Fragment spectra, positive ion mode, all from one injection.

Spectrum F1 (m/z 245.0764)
98.979:27 114.064:44 115.044:82 125.031:239 126.035:37 126.050:40 148.035:43 153.061:25 155.043:356[C6H7N2O3+ (C3H6O3 lost)] 156.043:47 157.059:30 163.050:48[C8H7N2O2+ (CH6O4 lost)] 166.046:37 167.043:159[C7H7N2O3+ (C2H6O3 lost)] 169.034:42 179.043:247[C8H7N2O3+ (CH6O3 lost)] 191.044:391[C9H7N2O3+ (3 H2O lost)] 192.044:26 209.055:999[C9H9N2O4+ (2 H2O lost)] 210.061:69 211.071:118 245.075:136[C9H13N2O6+ precursor]
Which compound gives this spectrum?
Tentative: Pseudouridine (C9H12N2O6, [M+H]+), OCC1OC(c2cnc(O)nc2O)C(O)C1O, or a close isomer. RT 0.3 min.

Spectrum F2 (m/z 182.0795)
86.986:10 119.045:79 123.041:168 136.045:11 136.073:950 137.077:49 137.103:15 147.041:103 148.047:16 154.070:29 159.965:11 165.017:11 165.052:999[C9H9O3+ (NH3 lost)] 166.055:58 171.058:11 182.079:641[C9H12NO3+ precursor]
Annotation?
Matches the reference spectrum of Tyrosine. Formula C9H11NO3, ion [M+H]+, structure NC(Cc1ccc(O)cc1)C(=O)O. RT 0.4 min.

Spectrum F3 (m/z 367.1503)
144.079:109[C10H10N+] 156.076:111 184.075:51 188.069:55 202.085:99 205.097:60[C11H13N2O2+] 229.096:125[C13H13N2O2+] 230.080:386[C13H12NO3+] 247.108:466[C13H15N2O3+] 248.111:90 254.082:43 258.112:86 271.108:65 276.118:77 284.093:59 294.135:42 331.131:53[C17H19N2O5+ (2 H2O lost)] 332.116:175 349.139:141[C17H21N2O6+ (H2O lost)] 350.124:221[C17H20NO7+ (NH3 lost)] 351.132:42 367.151:999[C17H23N2O7+ precursor]
Best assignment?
Level 3: C17H22N2O7 | [M+H]+ | Tryptophan 2-C-mannoside or isomer | NC(Cc1c(C2OC(CO)C(O)C(O)C2O)[nH]c2ccccc12)C(=O)O. RT 0.6 min.

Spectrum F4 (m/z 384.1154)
122.067:12 136.058:34 148.044:14 149.062:12 162.076:46 163.076:16 188.057:31 189.063:38 192.051:30 193.050:13 206.065:33 234.060:106 252.020:16 252.072:999[C9H10N5O4+ (*n1cnc2c(NC(CC(=O)O)C(=O)O)ncnc21)] 253.072:46 254.075:22 336.020:10 384.115:466[C14H18N5O8+ precursor]
Best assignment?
Putatively S-N6-succinyladenosine (C14H17N5O8, [M+H]+): O=C(O)CC(Nc1ncnc2c1ncn2C1OC(CO)C(O)C1O)C(=O)O. RT 1.2 min.

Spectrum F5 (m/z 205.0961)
118.065:17[C8H8N+ (C3H5NO2 lost)] 132.076:25 144.077:63 146.059:196[C9H8NO+ (C2H5NO lost)] 147.062:11 159.090:39[C10H11N2+ (CH2O2 lost)] 170.059:22[C11H8NO+ (H2O + NH3 lost)] 188.070:999[C11H10NO2+ (NH3 lost)] 189.072:88 205.095:144[C11H13N2O2+ precursor]
Identity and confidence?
Neutral formula C11H12N2O2 ([M+H]+); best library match Tryptophan, SMILES NC(Cc1c[nH]c2ccccc12)C(=O)O. The spectrum does not separate it from O=C(O)CNCc1c[nH]c2ccccc12. RT 1.4 min.

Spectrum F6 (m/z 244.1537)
79.050:11 83.045:28 85.024:215 85.963:6 86.113:5 101.056:9 103.036:7 129.086:6 145.102:7 159.966:7 182.060:7 185.019:5 185.080:386[C9H13O4+ (C3H9N lost)] 186.046:9 186.079:20 187.094:6 188.039:8 188.067:5 211.145:7 217.003:6 229.126:6 244.153:999[C12H22NO4+ precursor]
Identity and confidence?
The ion is C12H22NO4+. Estimated probability 1.00. RT 2.0 min.

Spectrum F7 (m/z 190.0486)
119.048:7 120.078:6 121.083:9 127.129:12 129.060:13 144.016:9 144.043:62[C9H6NO+ (CH2O2 lost)] 146.056:106 147.064:7 161.079:7 162.053:317[C9H8NO2+ (CO lost)] 163.058:32 172.039:30[C10H6NO2+ (H2O lost)] 173.042:9 173.130:6 190.049:999[C10H8NO3+ precursor]
Annotation?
Likely formula C10H7NO3 ([M+H]+, ion C10H8NO3+). Estimated probability 0.98. RT 2.0 min.

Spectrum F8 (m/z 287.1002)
123.048:28 130.084:5 151.045:13 152.028:23 159.039:9 169.055:14 227.062:5 242.078:12 269.085:7 270.073:104[C13H13NNaO4+ (NH3 lost)] 271.079:16 287.100:999[C13H16N2NaO4+ precursor]
Best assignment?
[M+Na]+, C13H16N2O4, NC(=O)CCC(NC(=O)Cc1ccccc1)C(=O)O, Phenylacetylglutamine [level 2]. RT 2.2 min.

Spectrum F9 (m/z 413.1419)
120.061:16 129.049:11 130.046:51 136.058:283 137.059:16 162.038:205 259.074:33 265.116:44 268.102:39 277.091:31 278.088:13 281.098:999[C10H13N6O4+ (*n1cnc2c(NC(=O)NC(C(=O)O)C(C)O)ncnc21)] 282.102:100 284.092:22 293.077:11 413.144:43
What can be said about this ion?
N6-Threonylcarbamoyladenosine, C15H20N6O8, [M+H]+, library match (level 2). SMILES CC(O)C(NC(=O)Nc1ncnc2c1ncn2C1OC(CO)C(O)C1O)C(=O)O Isomers are not excluded. RT 2.2 min.

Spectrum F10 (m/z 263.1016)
85.023:205 116.065:382 120.073:100 130.047:435 152.070:225[C8H10NO2+] 157.074:999[C10H9N2+] 158.057:92 158.081:115[C7H12NO3+] 159.068:87 167.107:87[C10H15O2+ (C3N2O2 lost)] 175.085:510[C10H11N2O+ (C3H4O3 lost)] 176.086:110 203.058:74 203.082:200[C11H11N2O2+ (C2H4O2 lost)] 215.080:67[C12H11N2O2+ (CH4O2 lost)] 217.096:187[C12H13N2O2+ (CH2O2 lost)] 217.124:85 221.092:633[C11H13N2O3+ (C2H2O lost)] 222.096:85 245.091:169[C13H13N2O3+ (H2O lost)] 251.933:82 263.103:546[C13H15N2O4+ precursor]
Best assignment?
Likely formula C13H14N2O4 ([M+H]+, ion C13H15N2O4+). Estimated probability 0.71. RT 2.3 min.
Ranked candidates for C13H14N2O4 [M+H]+: 2-acetamido-3-(1-hydroxyindol-3-yl)propanoic acid, CC(=O)NC(Cc1cn(O)c2ccccc12)C(=O)O: 7% | CC(=O)N1C(C(=O)O)CC2(O)c3ccccc3NC12: 4% | other: 89%

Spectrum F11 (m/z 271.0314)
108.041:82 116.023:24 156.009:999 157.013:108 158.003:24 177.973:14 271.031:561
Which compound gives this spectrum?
C9H10N4O2S2, seen as [M+H]+. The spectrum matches sulfamethizole, Cc1nnc(NS(=O)(=O)c2ccc(N)cc2)s1 (MSI level 2). Isomers are not excluded. RT 2.4 min.

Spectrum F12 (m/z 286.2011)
85.023:145 86.027:6 97.097:14 125.092:12 144.101:16[C7H14NO2+] 227.127:149[C12H19O4+ (C3H9N lost)] 228.132:14 286.201:999[C15H28NO4+ precursor]
Annotation?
The ion is C15H28NO4+. Estimated probability 1.00. RT 2.9 min.

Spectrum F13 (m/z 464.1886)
137.058:20 175.074:10 203.069:305[C12H11O3+] 204.072:35 288.160:999[C17H22NO3+] 289.163:169 290.167:21 464.192:713[C23H30NO9+ precursor]
Best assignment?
Likely formula C23H29NO9 ([M+H]+, ion C23H30NO9+). Class: Organooxygen compounds. Estimated probability 0.96. RT 3.0 min.
Ranked candidates for C23H29NO9 [M+H]+: COc1cc(C=CC=CC(=O)N2CCCCC2)ccc1OC1OC(C(=O)O)C(O)C(O)C1O (in silico): 20% | other: 80%

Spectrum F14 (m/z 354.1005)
86.091:28 112.071:26 143.056:11 147.046:11 152.100:15 161.056:32 171.046:32 181.986:14 188.046:12 189.053:386[C11H9O3+] 190.057:31 191.056:12 256.129:20 261.055:12 263.080:13 269.008:51[C11H9O6S+ (C5H11N lost)] 272.094:15 273.137:32 274.144:999[C16H20NO3+ (SO3 lost)] 275.147:198 276.134:14 354.101:952[C16H20NO6S+ precursor]
Identity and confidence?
Likely formula C16H19NO6S ([M+H]+, ion C16H20NO6S+). Estimated probability 0.97. RT 3.1 min.
Ranked candidates for C16H19NO6S [M+H]+: O=C(C=CC=Cc1ccc(OS(=O)(=O)O)c(O)c1)N1CCCCC1 (in silico): 8% | O=C(C=CC=Cc1ccc(O)c(OS(=O)(=O)O)c1)N1CCCCC1 (in silico): 7% | other: 85%

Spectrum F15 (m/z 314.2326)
85.024:91 86.030:9 94.025:14 98.103:6 144.103:8 149.058:87[C9H9O2+] 153.125:54 157.046:30 171.136:20[C10H19O2+] 177.024:6 197.094:6 213.176:6 221.152:7 227.110:15 232.975:6 253.144:11 255.111:8 255.159:200[C14H23O4+ (C3H9N lost)] 256.163:42 312.216:8 312.269:6 314.233:999[C17H32NO4+ precursor]
What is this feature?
The ion is C17H32NO4+. Estimated probability 1.00. RT 3.3 min.

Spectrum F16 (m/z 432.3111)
117.067:70 121.108:72 163.115:51 163.149:97[C12H19+] 177.157:70 201.039:60 201.163:60[C15H21+] 204.182:72 211.147:53[C16H19+] 225.166:53 245.191:80[C17H25O+] 255.209:58[C19H27+] 257.226:101[C19H29+] 275.233:107[C19H31O+] 280.208:51 318.219:70[C23H28N+] 334.178:53 339.271:92 366.986:58 414.300:999[C26H40NO3+ (H2O lost)] 415.308:193 430.289:60
What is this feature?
The ion is C26H42NO4+. Estimated probability 0.97. RT 3.4 min.

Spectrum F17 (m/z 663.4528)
166.056:31 251.044:31 252.053:42 327.077:79 383.136:78[C22H24O4P+] 439.203:144[C26H32O4P+] 495.268:254[C30H40O4P+] 496.271:124 497.276:51 530.372:29 531.984:41 551.265:30 551.331:494[C34H48O4P+] 552.332:223 591.080:38 607.391:665[C38H56O4P+ (C4H8 lost)] 607.456:36 608.397:246 609.391:70 632.008:29 646.672:30 663.452:999[C42H64O4P+ precursor]
Best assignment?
[M+H]+ of C42H63O4P. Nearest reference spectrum Tris(2,4-di-tert-butylphenyl)phosphate, CC(C)(C)c1ccc(OP(=O)(Oc2ccc(C(C)(C)C)cc2C(C)(C)C)Oc2ccc(C(C)(C)C)cc2C(C)(C)C)c(C(C)(C)C)c1; the fit is partial, so an isomer is as likely. RT 6.3 min.

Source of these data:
Source: Homo sapiens
Mass spectrometer: maXis
Sample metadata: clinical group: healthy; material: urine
Project: DrugMetabolism
MassIVE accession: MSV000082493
